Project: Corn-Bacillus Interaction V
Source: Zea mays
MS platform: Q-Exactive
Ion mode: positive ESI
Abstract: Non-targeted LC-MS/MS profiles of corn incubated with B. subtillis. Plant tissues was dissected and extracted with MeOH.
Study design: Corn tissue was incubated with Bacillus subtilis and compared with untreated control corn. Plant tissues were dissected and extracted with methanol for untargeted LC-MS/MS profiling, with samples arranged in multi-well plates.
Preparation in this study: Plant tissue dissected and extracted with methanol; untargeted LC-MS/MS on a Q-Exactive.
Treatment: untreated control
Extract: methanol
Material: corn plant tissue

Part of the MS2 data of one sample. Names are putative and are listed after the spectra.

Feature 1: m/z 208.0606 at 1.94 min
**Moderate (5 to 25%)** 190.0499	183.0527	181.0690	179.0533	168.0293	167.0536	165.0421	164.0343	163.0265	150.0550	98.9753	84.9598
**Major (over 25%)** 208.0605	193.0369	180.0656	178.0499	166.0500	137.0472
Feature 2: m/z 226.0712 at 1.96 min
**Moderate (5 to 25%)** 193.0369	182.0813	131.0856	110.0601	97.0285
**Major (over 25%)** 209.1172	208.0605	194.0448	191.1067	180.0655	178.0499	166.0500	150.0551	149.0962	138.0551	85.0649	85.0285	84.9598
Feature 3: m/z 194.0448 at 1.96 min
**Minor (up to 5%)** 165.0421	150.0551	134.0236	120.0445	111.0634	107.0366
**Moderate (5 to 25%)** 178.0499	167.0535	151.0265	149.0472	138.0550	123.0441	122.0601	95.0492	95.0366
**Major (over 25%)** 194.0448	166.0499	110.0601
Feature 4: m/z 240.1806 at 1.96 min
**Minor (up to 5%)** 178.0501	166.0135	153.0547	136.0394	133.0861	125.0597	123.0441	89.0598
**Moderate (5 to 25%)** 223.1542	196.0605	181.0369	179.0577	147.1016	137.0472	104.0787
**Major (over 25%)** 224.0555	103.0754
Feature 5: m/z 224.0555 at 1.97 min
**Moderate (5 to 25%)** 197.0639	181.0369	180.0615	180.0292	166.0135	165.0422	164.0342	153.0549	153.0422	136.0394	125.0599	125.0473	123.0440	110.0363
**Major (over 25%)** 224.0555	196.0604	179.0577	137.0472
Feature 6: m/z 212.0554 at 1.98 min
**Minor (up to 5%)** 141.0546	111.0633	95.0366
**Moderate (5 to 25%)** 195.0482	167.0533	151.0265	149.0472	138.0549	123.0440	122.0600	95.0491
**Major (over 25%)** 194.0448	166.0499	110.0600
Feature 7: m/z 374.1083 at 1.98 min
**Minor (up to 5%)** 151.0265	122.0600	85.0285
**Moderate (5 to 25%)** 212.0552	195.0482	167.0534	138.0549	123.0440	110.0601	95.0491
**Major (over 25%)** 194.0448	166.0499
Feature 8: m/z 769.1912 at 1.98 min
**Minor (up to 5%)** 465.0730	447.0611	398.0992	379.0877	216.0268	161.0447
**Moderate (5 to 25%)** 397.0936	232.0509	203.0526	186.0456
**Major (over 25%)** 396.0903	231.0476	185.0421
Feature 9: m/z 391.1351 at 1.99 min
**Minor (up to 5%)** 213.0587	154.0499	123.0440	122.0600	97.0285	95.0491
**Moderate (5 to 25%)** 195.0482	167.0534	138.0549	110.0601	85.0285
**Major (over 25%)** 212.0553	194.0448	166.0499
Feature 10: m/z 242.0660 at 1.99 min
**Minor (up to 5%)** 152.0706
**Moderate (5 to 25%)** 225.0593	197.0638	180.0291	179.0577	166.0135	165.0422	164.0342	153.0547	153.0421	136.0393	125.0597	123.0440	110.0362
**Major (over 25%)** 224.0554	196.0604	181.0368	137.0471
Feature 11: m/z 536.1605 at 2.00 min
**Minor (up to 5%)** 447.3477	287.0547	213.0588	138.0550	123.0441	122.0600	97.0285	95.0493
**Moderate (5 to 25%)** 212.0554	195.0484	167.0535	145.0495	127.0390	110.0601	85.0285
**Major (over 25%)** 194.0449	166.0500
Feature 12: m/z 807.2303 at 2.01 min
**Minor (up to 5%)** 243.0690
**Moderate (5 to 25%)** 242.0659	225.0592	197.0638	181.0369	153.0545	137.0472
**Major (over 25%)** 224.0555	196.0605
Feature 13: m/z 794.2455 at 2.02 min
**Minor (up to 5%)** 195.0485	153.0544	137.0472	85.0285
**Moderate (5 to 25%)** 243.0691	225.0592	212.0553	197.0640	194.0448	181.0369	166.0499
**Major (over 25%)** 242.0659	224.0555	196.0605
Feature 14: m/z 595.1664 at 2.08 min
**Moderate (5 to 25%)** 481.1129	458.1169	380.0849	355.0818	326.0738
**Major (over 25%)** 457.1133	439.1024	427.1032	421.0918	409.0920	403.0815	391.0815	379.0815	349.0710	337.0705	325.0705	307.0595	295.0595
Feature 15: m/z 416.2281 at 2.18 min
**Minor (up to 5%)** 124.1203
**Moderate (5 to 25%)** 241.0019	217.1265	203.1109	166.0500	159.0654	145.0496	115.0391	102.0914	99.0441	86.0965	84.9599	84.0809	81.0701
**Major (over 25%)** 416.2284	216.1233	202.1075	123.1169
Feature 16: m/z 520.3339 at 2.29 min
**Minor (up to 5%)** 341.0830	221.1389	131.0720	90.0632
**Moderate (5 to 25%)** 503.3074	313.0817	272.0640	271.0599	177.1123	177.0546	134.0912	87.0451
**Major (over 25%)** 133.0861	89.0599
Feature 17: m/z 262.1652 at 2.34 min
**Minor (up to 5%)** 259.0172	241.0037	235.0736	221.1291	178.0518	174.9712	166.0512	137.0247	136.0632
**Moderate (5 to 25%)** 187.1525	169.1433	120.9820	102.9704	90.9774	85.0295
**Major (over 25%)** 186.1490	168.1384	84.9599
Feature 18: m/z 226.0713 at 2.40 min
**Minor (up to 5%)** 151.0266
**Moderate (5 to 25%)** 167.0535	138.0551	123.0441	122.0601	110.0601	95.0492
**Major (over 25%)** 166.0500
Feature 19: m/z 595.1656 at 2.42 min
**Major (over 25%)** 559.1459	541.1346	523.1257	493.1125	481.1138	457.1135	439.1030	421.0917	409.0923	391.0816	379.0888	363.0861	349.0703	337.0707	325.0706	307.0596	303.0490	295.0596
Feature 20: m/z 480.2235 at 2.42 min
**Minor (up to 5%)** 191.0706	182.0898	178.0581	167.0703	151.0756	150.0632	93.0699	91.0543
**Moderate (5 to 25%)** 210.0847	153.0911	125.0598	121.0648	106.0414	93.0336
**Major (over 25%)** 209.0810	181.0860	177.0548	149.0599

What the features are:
1 (208.0606): Ion formula C10H10NO4+; adduct and structure open.
Peak formulas, by exact mass: 137.0472: C7H7NO2+• | 150.0550: C8H8NO2+ | 163.0265: C8H5NO3+• | 164.0343: C8H6NO3+ | 165.0421: C8H7NO3+• | 166.0500: C8H8NO3+ | 168.0293: C7H6NO4+ | 178.0499: C9H8NO3+ | 180.0656: C9H10NO3+ | 183.0527: C8H9NO4+• | 190.0499: C10H8NO3+ | 193.0369: C9H7NO4+• | 208.0605: precursor
2 (226.0712): Ion formula C10H12NO5+; adduct and structure open.
Peak formulas, by exact mass: 85.0285: C4H5O2+ | 85.0649: C5H9O+ | 97.0285: C5H5O2+ | 110.0601: C6H8NO+ | 138.0551: C7H8NO2+ | 150.0551: C8H8NO2+ | 166.0500: C8H8NO3+ | 178.0499: C9H8NO3+ | 180.0655: C9H10NO3+ | 182.0813: C9H12NO3+ | 193.0369: C9H7NO4+• | 194.0448: C9H8NO4+ | 208.0605: C10H10NO4+
3 (194.0448): Ion formula C9H8NO4+; adduct and structure open. May be an in-source fragment.
Peak formulas, by exact mass: 95.0492: C6H7O+ | 110.0601: C6H8NO+ | 122.0601: C7H8NO+ | 123.0441: C7H7O2+ | 138.0550: C7H8NO2+ | 149.0472: C8H7NO2+• | 150.0551: C8H8NO2+ | 151.0265: C7H5NO3+• | 166.0499: C8H8NO3+ | 194.0448: precursor
4 (240.1806): [M+NH4]+ of C10H22O5: Tetraglyme, COCCOCCOCCOCCOC. Likely class: Organooxygen compounds.
Peak formulas, by exact mass: 103.0754: C5H11O2+ (piece *CCOCCOC) | 147.1016: C7H15O3+ (piece *CCOCCOCCOC) | 223.1542: C10H23O5+
Structure candidates for C10H22O5 [M+NH4]+, most likely first: Tetraglyme, COCCOCCOCCOCCOC (98%) | not listed (2%)
5 (224.0555): Ion formula C10H10NO5+; adduct and structure open. May be an in-source fragment.
Peak formulas, by exact mass: 110.0363: C6H6O2+• | 123.0440: C7H7O2+ | 125.0599: C7H9O2+ | 136.0394: C7H6NO2+ | 137.0472: C7H7NO2+• | 153.0422: C7H7NO3+• | 153.0549: C8H9O3+ | 164.0342: C8H6NO3+ | 166.0135: C7H4NO4+ | 179.0577: C9H9NO3+• | 180.0292: C8H6NO4+ | 181.0369: C8H7NO4+• | 196.0604: C9H10NO4+ | 224.0555: precursor
6 (212.0554): Ion formula C9H10NO5+; adduct and structure open. Likely class: Benzoxazines.
Peak formulas, by exact mass: 95.0491: C6H7O+ | 110.0600: C6H8NO+ | 122.0600: C7H8NO+ | 123.0440: C7H7O2+ | 138.0549: C7H8NO2+ | 166.0499: C8H8NO3+ | 194.0448: C9H8NO4+
7 (374.1083): Formula C15H19NO10, ion [M+H]+. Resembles DIMBOA + O-Hex (OC1C(CO)OC(OC2Oc3cc(OC)ccc3N(O)C2=O)C(O)C1O) but not peak for peak; possibly an isomer. (Organooxygen compounds).
Peak formulas, by exact mass: 85.0285: C4H5O2+ | 95.0491: C6H7O+ | 110.0601: C6H8NO+ | 122.0600: C7H8NO+ | 138.0549: C7H8NO2+ | 166.0499: C8H8NO3+ | 194.0448: C9H8NO4+ | 212.0552: C9H10NO5+
8 (769.1912): Ion formula C30H38N2NaO20+; adduct and structure open.
Peak formulas, by exact mass: 185.0421: C6H10NaO5+ | 203.0526: C6H12NaO6+ | 216.0268: C9H7NNaO4+ | 231.0476: C7H12NaO7+
9 (391.1351): DIMBOA + O-Hex, COc1ccc2c(c1)OC(OC1OC(CO)C(O)C(O)C1O)C(=O)N2O or a close isomer (C15H19NO10, [M+NH4]+). Likely class: Organooxygen compounds.
Peak formulas, by exact mass: 85.0285: C4H5O2+ | 110.0601: C6H8NO+ | 123.0440: C7H7O2+ | 138.0549: C7H8NO2+ | 166.0499: C8H8NO3+ | 194.0448: C9H8NO4+ | 212.0553: C9H10NO5+
Structure candidates for C15H19NO10 [M+NH4]+, most likely first: DIMBOA + O-Hex, COc1ccc2c(c1)OC(OC1OC(CO)C(O)C(O)C1O)C(=O)N2O (90%) | not listed (10%)
10 (242.0660): Ion formula C10H12NO6+; adduct and structure open.
Peak formulas, by exact mass: 123.0440: C7H7O2+ | 125.0597: C7H9O2+ | 136.0393: C7H6NO2+ | 137.0471: C7H7NO2+• | 152.0706: C8H10NO2+ | 153.0547: C8H9O3+ | 164.0342: C8H6NO3+ | 166.0135: C7H4NO4+ | 179.0577: C9H9NO3+• | 180.0291: C8H6NO4+ | 181.0368: C8H7NO4+• | 196.0604: C9H10NO4+ | 224.0554: C10H10NO5+
11 (536.1605): Ion formula C21H30NO15+; adduct and structure open. Likely class: Benzoxazines.
Peak formulas, by exact mass: 85.0285: C4H5O2+ | 110.0601: C6H8NO+ | 127.0390: C6H7O3+ | 138.0550: C7H8NO2+ | 145.0495: C6H9O4+ | 166.0500: C8H8NO3+ | 194.0449: C9H8NO4+ | 212.0554: C9H10NO5+
12 (807.2303): Ion formula C32H43N2O22+; adduct and structure open. Likely class: Organooxygen compounds.
Peak formulas, by exact mass: 153.0545: C8H9O3+ | 181.0369: C8H7NO4+• | 196.0605: C9H10NO4+ | 224.0555: C10H10NO5+ | 242.0659: C10H12NO6+
Structure candidates for C16H21NO11 [2M+H]+, most likely first: COc1ccc2c(c1OC)OC(OC1OC(CO)C(O)C(O)C1O)C(=O)N2O (30%) | not listed (70%)
13 (794.2455): Not annotated.
14 (595.1664): [M+H]+ of Vicenin 2 (C27H30O15); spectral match. c1(=O)cc(-c2ccc(O)cc2)oc2c(C3OC(CO)C(O)C(O)C3O)c(O)c(C3OC(CO)C(O)C(O)C3O)c(O)c12 Alternative with the same formula: 5,7-dihydroxy-3-(4-hydroxyphenyl)-6,8-bis[3,4,5-trihydroxy-6-(hydroxymethyl)oxan-2-yl]chromen-4-one (O=c1c(-c2ccc(O)cc2)coc2c(C3OC(CO)C(O)C(O)C3O)c(O)c(C3OC(CO)C(O)C(O)C3O)c(O)c12). Class: Phenylpropanoids and polyketides > Flavonoids.
Peak formulas, by exact mass: 295.0595: C17H11O5+ | 307.0595: C18H11O5+ | 325.0705: C18H13O6+ | 337.0705: C19H13O6+ | 355.0818: C19H15O7+ | 427.1032: C22H19O9+ | 457.1133: C23H21O10+ | 481.1129: C25H21O10+
15 (416.2281): Likely formula C20H33NO8 ([M+H]+, ion C20H34NO8+).
Peak formulas, by exact mass: 81.0701: C6H9+ | 84.0809: C5H10N+ | 86.0965: C5H12N+ | 99.0441: C5H7O2+ | 102.0914: C5H12NO+ | 115.0391: C5H7O3+ | 123.1169: C9H15+ | 145.0496: C6H9O4+ | 159.0654: C7H11O4+ | 166.0500: C8H8NO3+ | 202.1075: C9H16NO4+ | 216.1233: C10H18NO4+ | 416.2284: precursor
16 (520.3339): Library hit: undecaethylene glycol; C22H46O12; [M+NH4]+; OCCOCCOCCOCCOCCOCCOCCOCCOCCOCCOCCO. Stereochemistry is not determined.
Peak formulas, by exact mass: 87.0451: C4H7O2+ | 89.0599: C4H9O2+ (piece *CCOCCO) | 133.0861: C6H13O3+ (piece *CCOCCOCCO) | 177.1123: C8H17O4+ (piece *CCOCCOCCOCCO) | 221.1389: C10H21O5+ (piece *CCOCCOCCOCCOCCO) | 503.3074: C22H47O12+
17 (262.1652): No annotation.
18 (226.0713): Ion formula C10H12NO5+; adduct and structure open.
Peak formulas, by exact mass: 95.0492: C6H7O+ | 110.0601: C6H8NO+ | 122.0601: C7H8NO+ | 123.0441: C7H7O2+ | 138.0551: C7H8NO2+ | 166.0500: C8H8NO3+
19 (595.1656): Ion formula C27H31O15+; adduct and structure open.
Peak formulas, by exact mass: 295.0596: C17H11O5+ | 303.0490: C15H11O7+ | 307.0596: C18H11O5+ | 325.0706: C18H13O6+ | 337.0707: C19H13O6+ | 379.0888: C14H19O12+ | 457.1135: C23H21O10+ | 481.1138: C25H21O10+ | 493.1125: C26H21O10+ | 523.1257: C27H23O11+ | 541.1346: C27H25O12+ | 559.1459: C27H27O13+
20 (480.2235): Likely formula C24H30O9 ([M+NH4]+, ion C24H34NO9+).
Peak formulas, by exact mass: 93.0336: C6H5O+ | 121.0648: C8H9O+ | 125.0598: C7H9O2+ | 149.0599: C9H9O2+ | 153.0911: C9H13O2+ | 177.0548: C10H9O3+ | 181.0860: C10H13O3+ | 209.0810: C11H13O4+
